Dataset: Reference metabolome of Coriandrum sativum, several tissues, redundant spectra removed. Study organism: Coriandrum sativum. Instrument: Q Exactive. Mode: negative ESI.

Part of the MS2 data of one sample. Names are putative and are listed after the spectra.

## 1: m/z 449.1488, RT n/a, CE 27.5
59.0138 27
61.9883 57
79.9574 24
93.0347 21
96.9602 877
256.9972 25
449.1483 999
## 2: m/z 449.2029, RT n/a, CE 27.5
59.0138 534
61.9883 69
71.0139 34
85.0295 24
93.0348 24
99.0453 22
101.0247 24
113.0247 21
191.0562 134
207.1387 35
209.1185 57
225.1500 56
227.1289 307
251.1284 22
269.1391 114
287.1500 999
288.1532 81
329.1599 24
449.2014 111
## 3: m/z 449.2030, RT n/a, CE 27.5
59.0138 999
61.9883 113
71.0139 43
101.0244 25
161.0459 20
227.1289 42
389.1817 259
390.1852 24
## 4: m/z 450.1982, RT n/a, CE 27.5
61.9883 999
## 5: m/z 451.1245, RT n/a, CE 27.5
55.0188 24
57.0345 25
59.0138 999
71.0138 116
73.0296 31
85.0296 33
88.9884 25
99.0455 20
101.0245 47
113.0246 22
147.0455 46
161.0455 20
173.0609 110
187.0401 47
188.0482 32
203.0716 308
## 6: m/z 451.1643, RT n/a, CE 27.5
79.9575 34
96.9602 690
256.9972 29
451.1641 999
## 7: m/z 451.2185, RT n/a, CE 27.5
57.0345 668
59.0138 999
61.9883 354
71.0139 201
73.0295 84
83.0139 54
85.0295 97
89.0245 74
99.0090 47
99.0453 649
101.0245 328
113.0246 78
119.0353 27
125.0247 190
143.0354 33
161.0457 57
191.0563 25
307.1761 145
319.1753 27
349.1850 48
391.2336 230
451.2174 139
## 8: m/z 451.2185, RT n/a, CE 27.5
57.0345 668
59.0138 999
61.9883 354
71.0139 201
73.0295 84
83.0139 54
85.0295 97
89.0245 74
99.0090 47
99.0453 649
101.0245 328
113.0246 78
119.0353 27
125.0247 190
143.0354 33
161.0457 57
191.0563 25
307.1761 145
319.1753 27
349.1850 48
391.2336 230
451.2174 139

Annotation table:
1 (449.1488): Ion C19H29O10S-, likely [M-H]- of C19H30O10S; structure open. Confidence 0.97.
Possible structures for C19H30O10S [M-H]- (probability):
  6% CC1=CC(=O)CC(C)(C)C1C=CC(C)OC1OC(CO)C(O)C(OS(=O)(=O)O)C1O (in silico)
  5% CC1=CC(=O)CC(C)(C)C1C=CC(C)OC1OC(CO)C(OS(=O)(=O)O)C(O)C1O (in silico)
  3% CC1=CC(=O)CC(C)(C)C1C=CC(C)OC1OC(COS(=O)(=O)O)C(O)C(O)C1O (in silico)
  86% none of these
Annotated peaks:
  96.9602 HO4S-
  449.1483 C19H29O10S- precursor
2 (449.2029): The ion is C20H33O11-.
Annotated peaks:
  59.0138 C2H3O2-
  191.0562 C7H11O6-
  209.1185 C12H17O3-
  225.1500 C13H21O3-
  227.1289 C12H19O4-
  269.1391 C14H21O5-
  287.1500 C14H23O6-
  449.2014 C20H33O11- precursor
3 (449.2030): The ion is C20H33O11-. Confidence 0.99.
Annotated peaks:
  59.0138 C2H3O2-
  71.0139 C3H3O2-
  227.1289 C12H19O4-
  389.1817 C18H29O9- loss of C2H4O2
4 (450.1982): Formula only (level 4): ion C19H32NO11-; adduct uncertain.
5 (451.1245): Ion formula probably C21H23O11-.
Annotated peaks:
  59.0138 C2H3O2-
  71.0138 C3H3O2-
  101.0245 C4H5O3-
  147.0455 C9H7O2-
  173.0609 C11H9O2-
  187.0401 C11H7O3-
  203.0716 C12H11O3-
6 (451.1643): Ion C19H31O10S-, likely [M-H]- of C19H32O10S; structure open. Confidence 0.98.
Annotated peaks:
  96.9602 HO4S-
  256.9972 C6H9O9S-
  451.1641 C19H31O10S- precursor
7 (451.2185): The ion is C20H35O11-. Class: Saccharolipids. Confidence 1.00.
Annotated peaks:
  57.0345 C3H5O-
  59.0138 C2H3O2-
  71.0139 C3H3O2-
  73.0295 C3H5O2-
  83.0139 C4H3O2-
  85.0295 C4H5O2-
  89.0245 C3H5O3-
  99.0090 C4H3O3-
  99.0453 C5H7O2-
  101.0245 C4H5O3-
  113.0246 C5H5O3-
  125.0247 C6H5O3-
  161.0457 C6H9O5-
  307.1761 C14H27O7-
  451.2174 C20H35O11- precursor
8 (451.2185): The ion is C20H35O11-. Class: Saccharolipids. Confidence 1.00.
Annotated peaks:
  57.0345 C3H5O-
  59.0138 C2H3O2-
  71.0139 C3H3O2-
  73.0295 C3H5O2-
  83.0139 C4H3O2-
  85.0295 C4H5O2-
  89.0245 C3H5O3-
  99.0090 C4H3O3-
  99.0453 C5H7O2-
  101.0245 C4H5O3-
  113.0246 C5H5O3-
  125.0247 C6H5O3-
  161.0457 C6H9O5-
  307.1761 C14H27O7-
  451.2174 C20H35O11- precursor
